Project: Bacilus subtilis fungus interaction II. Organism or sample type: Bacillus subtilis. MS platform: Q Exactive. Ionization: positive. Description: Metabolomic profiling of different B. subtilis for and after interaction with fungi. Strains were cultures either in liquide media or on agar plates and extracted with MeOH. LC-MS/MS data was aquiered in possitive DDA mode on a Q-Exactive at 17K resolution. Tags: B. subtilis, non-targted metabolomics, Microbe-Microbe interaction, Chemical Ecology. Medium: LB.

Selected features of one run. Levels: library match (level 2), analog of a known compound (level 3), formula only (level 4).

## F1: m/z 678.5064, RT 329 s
81.0701/13 [C6H9+], 83.0857/9 [C6H11+], 85.1013/7 [C6H13+], 95.0856/19 [C7H11+], 97.1013/8 [C7H13+], 109.1013/12 [C8H13+], 111.1169/4 [C8H15+], 123.1168/7 [C9H15+], 268.2633/4 [C17H34NO+], 537.4881/100 [C34H65O4+]
Interpretation: [M+H]+ of PE 31:0, C36H72NO8P (rule-based lipid annotation). Only the total of carbons and double bonds is known.

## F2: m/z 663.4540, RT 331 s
327.0779/26, 383.1410/43 [C22H24O4P+], 439.2036/60 [C26H32O4P+], 495.2661/100 [C30H40O4P+], 551.3287/61 [C34H48O4P+], 607.3917/33 [C38H56O4P+ (C4H8 lost)], 663.4603/12 [C42H64O4P+ precursor]
Interpretation: Putatively Tris(2,4-di-tert-butylphenyl)phosphate (C42H63O4P, [M+H]+): CC(C)(C)c1ccc(OP(=O)(Oc2ccc(C(C)(C)C)cc2C(C)(C)C)Oc2ccc(C(C)(C)C)cc2C(C)(C)C)c(C(C)(C)C)c1 No standard was run, so an isomer is possible. Belongs to Organic phosphoric acids and derivatives.

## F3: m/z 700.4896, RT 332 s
81.0701/7 [C6H9+], 83.0857/6 [C6H11+], 95.0856/10 [C7H11+], 109.1013/7 [C8H13+], 120.9662/82, 164.0085/100 [C2H8NNaO4P+], 537.4881/35, 559.4705/37 [C34H64NaO4+], 657.4472/23 [C34H67NaO8P+ (C2H5N lost)], 700.4908/25 [C36H72NNaO8P+ precursor]
Interpretation: Ion C36H72NNaO8P+, likely [M+Na]+ of C36H72NO8P; structure open. Likely class: Glycerophospholipids. Confidence 0.99.

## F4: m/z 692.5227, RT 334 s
81.0701/18 [C6H9+], 83.0857/13 [C6H11+], 85.1013/7 [C6H13+], 95.0856/24 [C7H11+], 97.1013/12 [C7H13+], 109.1013/14 [C8H13+], 111.1169/6 [C8H15+], 123.1169/8 [C9H15+], 268.2635/6 [C17H34NO+], 551.5037/100 [C35H67O4+]
Interpretation: Lipid: PE 32:0 (C37H74NO8P, [M+H]+). Sum composition; the individual chains are not resolved.

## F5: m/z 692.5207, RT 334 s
81.0701/17 [C6H9+], 83.0857/11 [C6H11+], 85.1013/7 [C6H13+], 95.0856/25 [C7H11+], 97.1012/12 [C7H13+], 109.1013/15 [C8H13+], 111.1169/5 [C8H15+], 123.1168/8 [C9H15+], 268.2634/6 [C17H34NO+], 551.5037/100 [C35H67O4+]
Interpretation: Fragments are those of a phosphatidylethanolamine. Mass fits PE 32:0, C37H74NO8P, as [M+H]+.

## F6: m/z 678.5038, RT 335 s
81.0701/14 [C6H9+], 83.0857/9 [C6H11+], 85.1013/7 [C6H13+], 95.0856/18 [C7H11+], 97.1012/8 [C7H13+], 109.1012/12 [C8H13+], 111.1169/4 [C8H15+], 123.1168/7 [C9H15+], 268.2636/4 [C17H34NO+], 537.4880/100 [C34H65O4+]
Interpretation: PE 31:0, C36H72NO8P, [M+H]+; phosphatidylethanolamine by its class-specific fragments.

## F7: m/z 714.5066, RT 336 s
81.0701/8 [C6H9+], 95.0856/12 [C7H11+], 97.1012/6 [C7H13+], 109.1013/9 [C8H13+], 120.9662/87, 164.0085/100 [C2H8NNaO4P+], 551.5035/33, 573.4862/33 [C35H66NaO4+], 671.4629/22 [C35H69NaO8P+ (C2H5N lost)], 714.5059/26 [C37H74NNaO8P+ precursor]
Interpretation: Ion C37H74NNaO8P+, likely [M+Na]+ of C37H74NO8P; structure open. Likely class: Glycerophospholipids. Confidence 0.97.

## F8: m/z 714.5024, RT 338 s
81.0703/4, 95.0857/4, 109.1012/4, 120.9662/64, 164.0085/100 [C2H8NNaO4P+], 551.5052/29 [C35H67O4+], 573.4853/36 [C35H66NaO4+], 632.4207/3, 671.4626/23 [C35H69NaO8P+ (C2H5N lost)], 714.5042/31 [C37H74NNaO8P+ precursor]
Interpretation: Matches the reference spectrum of PE 32:0: C37H74NO8P, ion [M+Na]+. Sum composition; the individual chains are not resolved. Compound class: phosphatidylethanolamine.

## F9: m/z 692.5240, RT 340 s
81.0701/17 [C6H9+], 83.0857/13 [C6H11+], 85.1013/8 [C6H13+], 95.0856/23 [C7H11+], 97.1012/12 [C7H13+], 109.1012/15 [C8H13+], 111.1168/5 [C8H15+], 123.1169/9 [C9H15+], 268.2630/6 [C17H34NO+], 551.5035/100 [C35H67O4+]
Interpretation: phosphatidylethanolamine; PE 32:0; C37H74NO8P; [M+H]+.

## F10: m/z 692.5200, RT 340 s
81.0701/13 [C6H9+], 83.0856/9 [C6H11+], 85.1015/4, 95.0856/15 [C7H11+], 97.1012/7 [C7H13+], 109.1012/9 [C8H13+], 111.1170/5 [C8H15+], 123.1170/5 [C9H15+], 268.2632/4, 551.5036/100 [C35H67O4+]
Interpretation: [M+H]+ of PE 32:0, C37H74NO8P (rule-based lipid annotation). Sum composition; the individual chains are not resolved.

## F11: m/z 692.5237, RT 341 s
81.0701/26 [C6H9+], 83.0857/15 [C6H11+], 85.1013/11 [C6H13+], 95.0856/34 [C7H11+], 97.1013/15 [C7H13+], 109.1013/20 [C8H13+], 111.1170/8 [C8H15+], 123.1169/12 [C9H15+], 268.2635/7 [C17H34NO+], 551.5038/100 [C35H67O4+]
Interpretation: Level 3: PE 32:0 | C37H74NO8P | [M+H]+. Sum composition; the individual chains are not resolved.

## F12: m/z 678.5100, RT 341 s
81.0701/14 [C6H9+], 83.0858/10 [C6H11+], 85.1013/5 [C6H13+], 95.0856/18 [C7H11+], 97.1013/7 [C7H13+], 109.1012/11 [C8H13+], 123.1172/6 [C9H15+], 268.2639/4 [C17H34NO+], 537.4880/100 [C34H65O4+]
Interpretation: [M+H]+ of PE 31:0, C36H72NO8P (rule-based lipid annotation).

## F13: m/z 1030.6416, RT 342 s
320.2312/14 [C16H31N3NaO2+], 365.2534/7, 391.2688/20, 463.2557/7, 481.2645/13, 594.3513/6, 657.4585/5, 693.4168/5, 728.4975/5, 1030.6410/100 [C51H89N7NaO13+ precursor]
Interpretation: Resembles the [M+Na]+ spectrum of Surfactin B (CC(C)CCCCCCCCC1CC(=O)NC(CCC(=O)O)C(=O)NC(CC(C)C)C(=O)NC(CC(C)C)C(=O)NC(C(C)C)C(=O)NC(CC(=O)O)C(=O)NC(CC(C)C)C(=O)NC(CC(C)C)C(=O)O1, m/z 1044.6567); the precursor differs by -CH2. 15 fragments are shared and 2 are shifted. That gives C51H89N7O13 ([M+Na]+). Likely change: one CH2 fewer (demethylated form or lower homolog). Treat the relationship as a lead only.

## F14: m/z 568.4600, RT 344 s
81.0700/10 [C6H9+], 84.0808/4 [C5H10N+], 102.0914/24 [C5H12NO+], 123.1168/29 [C9H15+], 311.2938/50 [C20H39O2+], 368.3524/100 [C23H46NO2+], 568.4576/37 [C33H62NO6+ precursor]
Interpretation: Ion C33H62NO6+, likely [M+H]+ of C33H61NO6; structure open. Likely class: Fatty Acyls. Confidence 0.97.
Ranked candidates for C33H61NO6 [M+H]+: 0.22 CCCCCCCCCCCCCCCCCC(=O)OCCN1C(C)(C)CC(OC(=O)CCC(=O)O)CC1(C)C (in silico); 0.78 not listed

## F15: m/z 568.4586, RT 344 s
81.0701/12 [C6H9+], 84.0808/6 [C5H10N+], 102.0914/33 [C5H12NO+], 123.1169/33 [C9H15+], 311.2938/58 [C20H39O2+], 368.3527/100 [C23H46NO2+], 394.3676/5 [C25H48NO2+], 568.4574/57 [C33H62NO6+ precursor]
Interpretation: Ion C33H62NO6+, likely [M+H]+ of C33H61NO6; structure open. Likely class: Fatty Acyls. Confidence 0.97.
Ranked candidates for C33H61NO6 [M+H]+: 0.22 CCCCCCCCCCCCCCCCCC(=O)OCCN1C(C)(C)CC(OC(=O)CCC(=O)O)CC1(C)C (in silico); 0.78 not listed

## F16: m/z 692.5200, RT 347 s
81.0701/30 [C6H9+], 83.0857/20 [C6H11+], 85.1012/8 [C6H13+], 95.0855/38 [C7H11+], 97.1011/16 [C7H13+], 109.1012/28 [C8H13+], 111.1169/6 [C8H15+], 123.1170/17 [C9H15+], 268.2637/6 [C17H34NO+], 551.5031/100 [C35H67O4+]
Interpretation: [M+H]+ of PE 32:0, C37H74NO8P (rule-based lipid annotation). Sum composition; the individual chains are not resolved.

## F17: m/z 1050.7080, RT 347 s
84.0445/17 [C4H6NO+], 86.0966/100 [C5H12N+], 102.0550/11 [C4H8NO2+], 199.1806/35 [C11H23N2O+], 201.1235/20 [C9H17N2O3+], 227.1758/27 [C12H23N2O2+], 229.1185/14 [C10H17N2O4+], 342.2030/17, 352.2482/12 [C20H34NO4+], 370.2595/16
Interpretation: Ion C54H96N7O13+, likely [M+H]+ of C54H95N7O13; structure open. Likely class: Peptidomimetics. Confidence 0.98.
Ranked candidates for C54H95N7O13 [M+H]+: 0.19 CC(C)CCCCCCCCCC1CC(=O)NC(CCC(=O)O)C(=O)NC(CC(C)C)C(=O)NC(CC(C)C)C(=O)NC(CC(C)C)C(=O)NC(CC(=O)O)C(=O)NC(CC(C)C)C(=O)NC(CC(C)C)C(=O)O1 (in silico); 0.03 [Ile4,7]Surfactin, CCCCCCCCCCCCC1CC(=O)NC(CCC(=O)O)C(=O)NC(CC(C)C)C(=O)NC(CC(C)C)C(=O)NC(C(C)CC)C(=O)NC(CC(=O)O)C(=O)NC(CC(C)C)C(=O)NC(C(C)CC)C(=O)O1; 0.78 not listed

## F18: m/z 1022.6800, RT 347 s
84.0444/15 [C4H6NO+], 86.0966/100 [C5H12N+], 199.1808/27 [C11H23N2O+], 201.1237/27 [C9H17N2O3+], 227.1753/26 [C12H23N2O2+], 229.1182/12 [C10H17N2O4+], 328.1866/11 [C15H26N3O5+], 356.2435/12, 441.2700/11, 685.4510/12
Interpretation: Surfactin B, C52H91N7O13, [M+H]+, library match (level 2). SMILES CC(C)CCCCCCCCC1CC(=O)NC(CCC(=O)O)C(=O)NC(CC(C)C)C(=O)NC(CC(C)C)C(=O)NC(C(C)C)C(=O)NC(CC(=O)O)C(=O)NC(CC(C)C)C(=O)NC(CC(C)C)C(=O)O1 The spectrum does not place double bonds or branches. Class: Peptidomimetics.

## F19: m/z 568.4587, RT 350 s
81.0702/11 [C6H9+], 84.0809/4 [C5H10N+], 102.0914/26 [C5H12NO+], 123.1169/30 [C9H15+], 311.2940/51 [C20H39O2+], 328.3215/4 [C20H42NO2+], 368.3528/100 [C23H46NO2+], 394.3687/4, 568.4583/62 [C33H62NO6+ precursor]
Interpretation: Ion C33H62NO6+, likely [M+H]+ of C33H61NO6; structure open. Likely class: Fatty Acyls. Confidence 0.97.
Ranked candidates for C33H61NO6 [M+H]+: 0.22 CCCCCCCCCCCCCCCCCC(=O)OCCN1C(C)(C)CC(OC(=O)CCC(=O)O)CC1(C)C (in silico); 0.78 not listed

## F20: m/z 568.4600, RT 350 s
81.0701/9 [C6H9+], 84.0809/5 [C5H10N+], 102.0913/23 [C5H12NO+], 123.1168/26 [C9H15+], 311.2939/45 [C20H39O2+], 368.3526/100 [C23H46NO2+], 394.3707/5, 568.4592/35 [C33H62NO6+ precursor]
Interpretation: Ion C33H62NO6+, likely [M+H]+ of C33H61NO6; structure open. Likely class: Fatty Acyls. Confidence 0.97.
Ranked candidates for C33H61NO6 [M+H]+: 0.22 CCCCCCCCCCCCCCCCCC(=O)OCCN1C(C)(C)CC(OC(=O)CCC(=O)O)CC1(C)C (in silico); 0.78 not listed

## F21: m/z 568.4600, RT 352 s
81.0702/14 [C6H9+], 84.0809/11 [C5H10N+], 102.0912/36 [C5H12NO+], 123.1169/38 [C9H15+], 311.2939/74 [C20H39O2+], 354.7076/3, 368.3528/100 [C23H46NO2+], 568.4585/38 [C33H62NO6+ precursor]
Interpretation: Ion C33H62NO6+, likely [M+H]+ of C33H61NO6; structure open. Likely class: Fatty Acyls. Confidence 0.97.
Ranked candidates for C33H61NO6 [M+H]+: 0.22 CCCCCCCCCCCCCCCCCC(=O)OCCN1C(C)(C)CC(OC(=O)CCC(=O)O)CC1(C)C (in silico); 0.78 not listed

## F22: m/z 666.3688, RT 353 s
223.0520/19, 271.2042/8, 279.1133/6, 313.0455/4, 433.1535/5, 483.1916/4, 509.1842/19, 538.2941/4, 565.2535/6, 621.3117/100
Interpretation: No confident match or formula.

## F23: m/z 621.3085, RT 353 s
147.1172/18 [C11H15+], 215.1430/18 [C15H19O+], 223.0522/100 [C11H12O3P+], 241.0628/15 [C11H14O4P+], 271.2066/25 [C19H27O+], 279.1143/38 [C15H20O3P+], 397.0586/15, 453.1228/26 [C21H27O7P2+], 509.1862/56 [C25H35O7P2+], 621.3093/28 [C33H51O7P2+ precursor]
Interpretation: Ion C33H51O7P2+, likely [M+H]+ of C33H50O7P2; structure open. Likely class: Benzene and substituted derivatives. Confidence 0.94.
Ranked candidates for C33H50O7P2 [M+H]+: 0.30 CC(C)(C)c1ccc(OP2OCC3(CO2)COP(=O)(Oc2ccc(C(C)(C)C)cc2C(C)(C)C)OC3)c(C(C)(C)C)c1; 0.04 CC(C)(C)c1ccc(OP2(=O)OCC3(CO2)COP(=O)(c2ccc(C(C)(C)C)cc2C(C)(C)C)OC3)c(C(C)(C)C)c1 (in silico); 0.66 not listed

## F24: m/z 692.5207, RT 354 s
81.0701/29 [C6H9+], 83.0859/19 [C6H11+], 85.1013/7 [C6H13+], 95.0856/32 [C7H11+], 97.1013/13 [C7H13+], 109.1012/19 [C8H13+], 111.1168/5 [C8H15+], 123.1169/14 [C9H15+], 268.2648/5 [C17H34NO+], 551.5037/100 [C35H67O4+]
Interpretation: Fragments are those of a phosphatidylethanolamine. Mass fits PE 32:0, C37H74NO8P, as [M+H]+. Sum composition; the individual chains are not resolved.

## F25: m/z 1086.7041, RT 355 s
244.1930/4 [C16H24N2+•], 320.2310/15, 365.2549/4, 391.2661/25 [C16H35N6O5+], 463.2507/5, 481.2617/16, 594.3501/6, 707.4327/6, 842.5285/6, 1086.7036/100 [C55H97N7NaO13+ precursor]
Interpretation: Ion C55H97N7NaO13+, likely [M+Na]+ of C55H97N7O13; structure open. Likely class: Peptidomimetics. Confidence 0.94.
Ranked candidates for C55H97N7O13 [M+Na]+: 0.13 CC(C)CCCCCCCCCCCC1CC(=O)NC(CCC(=O)O)C(=O)NC(CC(C)C)C(=O)NC(CC(C)C)C(=O)NC(C(C)C)C(=O)NC(CC(=O)O)C(=O)NC(CC(C)C)C(=O)NC(CC(C)C)C(=O)O1 (in silico); 0.08 CCC(C)C1NC(=O)C(CC(C)C)NC(=O)C(CC(=O)O)NC(=O)C(C(C)C)NC(=O)C(CC(C)C)NC(=O)C(CC(C)C)NC(=O)C(CCC(=O)O)NC(=O)CC(CCCCCCCCCCCC(C)C)OC1=O (in silico); 0.79 not listed

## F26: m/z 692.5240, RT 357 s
81.0701/25 [C6H9+], 83.0858/14 [C6H11+], 85.1011/9 [C6H13+], 95.0855/27 [C7H11+], 97.1013/17 [C7H13+], 109.1012/18 [C8H13+], 123.1165/8 [C9H15+], 318.1491/5, 385.0879/5, 551.5037/100 [C35H67O4+]
Interpretation: PE 32:0, C37H74NO8P, [M+H]+; phosphatidylethanolamine by its class-specific fragments. Sum composition; the individual chains are not resolved.

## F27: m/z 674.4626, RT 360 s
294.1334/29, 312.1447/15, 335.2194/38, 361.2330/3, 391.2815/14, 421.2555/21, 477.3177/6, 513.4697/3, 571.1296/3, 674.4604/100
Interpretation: Unknown.

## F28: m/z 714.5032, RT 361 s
81.0701/9 [C6H9+], 95.0857/10 [C7H11+], 120.9663/95, 145.9972/6 [C2H6NNaO3P+], 164.0086/100 [C2H8NNaO4P+], 251.0909/9 [C13H15O5+], 551.5056/30 [C35H67O4+], 573.4876/42 [C35H66NaO4+], 671.4614/25 [C35H69NaO8P+ (C2H5N lost)], 714.5025/32 [C37H74NNaO8P+ precursor]
Interpretation: Ion C37H74NNaO8P+, likely [M+Na]+ of C37H74NO8P; structure open. Likely class: Glycerophospholipids. Confidence 0.97.

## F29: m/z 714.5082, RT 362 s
95.0858/17 [C7H11+], 120.9662/78, 164.0084/100 [C2H8NNaO4P+], 205.0870/9 [C12H13O3+], 251.0922/23 [C13H15O5+], 269.1022/18, 551.5010/34 [C33H68NaO4+], 573.4854/27 [C35H66NaO4+], 671.4636/20 [C35H69NaO8P+ (C2H5N lost)], 714.5012/25 [C37H74NNaO8P+ precursor]
Interpretation: Ion C37H74NNaO8P+, likely [M+Na]+ of C37H74NO8P; structure open. Likely class: Glycerophospholipids. Confidence 0.95.

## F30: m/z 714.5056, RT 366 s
81.0702/11 [C6H9+], 95.0856/6 [C7H11+], 109.1014/5 [C8H13+], 120.9663/85, 164.0086/100 [C2H8NNaO4P+], 251.0928/5, 551.5028/35, 573.4861/38 [C35H66NaO4+], 671.4645/25 [C35H69NaO8P+ (C2H5N lost)], 714.5041/31 [C37H74NNaO8P+ precursor]
Interpretation: Ion C37H74NNaO8P+, likely [M+Na]+ of C37H74NO8P; structure open. Likely class: Glycerophospholipids. Confidence 0.97.

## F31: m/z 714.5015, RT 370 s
95.0857/6, 109.1011/5, 120.9661/70, 133.1184/4, 164.0085/100 [C2H8NNaO4P+], 369.4146/4, 551.5031/38, 573.4845/39 [C35H66NaO4+], 671.4633/30 [C35H69NaO8P+ (C2H5N lost)], 714.5026/35 [C37H74NNaO8P+ precursor]
Interpretation: PE 32:0, C37H74NO8P, [M+Na]+ (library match). Sum composition; the individual chains are not resolved. Belongs to phosphatidylethanolamine.

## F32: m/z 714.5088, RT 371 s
81.0701/6 [C6H9+], 95.0852/6 [C7H11+], 120.9663/84, 164.0084/100 [C2H8NNaO4P+], 329.6962/6, 551.5078/44, 573.4855/45 [C35H66NaO4+], 621.7681/6, 671.4621/35 [C35H69NaO8P+ (C2H5N lost)], 714.5040/57 [C37H74NNaO8P+ precursor]
Interpretation: Ion C37H74NNaO8P+, likely [M+Na]+ of C37H74NO8P; structure open. Likely class: Glycerophospholipids. Confidence 0.97.

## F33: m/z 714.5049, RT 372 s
81.0701/6 [C6H9+], 83.0857/4, 95.0855/9 [C7H11+], 109.1010/5 [C8H13+], 120.9663/79, 164.0084/100 [C2H8NNaO4P+], 551.5032/35, 573.4855/39 [C35H66NaO4+], 671.4651/24 [C35H69NaO8P+ (C2H5N lost)], 714.5081/31 [C37H74NNaO8P+ precursor]
Interpretation: Ion C37H74NNaO8P+, likely [M+Na]+ of C37H74NO8P; structure open. Likely class: Glycerophospholipids. Confidence 0.97.

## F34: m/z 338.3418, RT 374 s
81.0701/24 [C6H9+], 83.0858/35 [C6H11+], 95.0856/23 [C7H11+], 97.1012/45 [C7H13+], 111.1167/22 [C8H15+], 121.1012/14 [C9H13+], 135.1170/25 [C10H15+], 303.3046/30 [C22H39+ (H2O + NH3 lost)], 321.3150/30 [C22H41O+ (NH3 lost)], 338.3416/100 [C22H44NO+ precursor]
Interpretation: Ion C22H44NO+, likely [M+H]+ of C22H43NO; structure open. Likely class: Fatty Acyls. Confidence 0.95.

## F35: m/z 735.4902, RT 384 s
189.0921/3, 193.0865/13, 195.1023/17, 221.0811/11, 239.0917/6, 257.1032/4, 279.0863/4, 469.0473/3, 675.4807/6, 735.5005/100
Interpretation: No annotation.

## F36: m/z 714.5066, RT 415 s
81.0701/7, 95.0855/8, 120.9661/70, 164.0084/100 [C2H8NNaO4P+], 497.3228/5, 551.5031/32, 573.4863/36 [C35H66NaO4+], 671.4614/24 [C35H69NaO8P+ (C2H5N lost)], 714.5062/30 [C37H74NNaO8P+ precursor]
Interpretation: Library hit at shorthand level: PE 32:0 | C37H74NO8P | [M+Na]+. Sum composition; the individual chains are not resolved. (phosphatidylethanolamine)

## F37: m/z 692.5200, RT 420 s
81.0703/9 [C6H9+], 83.0855/9 [C6H11+], 95.0858/12 [C7H11+], 97.1015/7 [C7H13+], 109.1012/10 [C8H13+], 123.1173/6 [C9H15+], 158.9643/6, 332.3611/6, 465.0118/6, 551.5061/100 [C35H67O4+]
Interpretation: Level 3: PE 32:0 | C37H74NO8P | [M+H]+. Sum composition; the individual chains are not resolved.

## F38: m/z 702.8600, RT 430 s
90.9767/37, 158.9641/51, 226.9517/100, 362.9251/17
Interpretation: Not annotated.
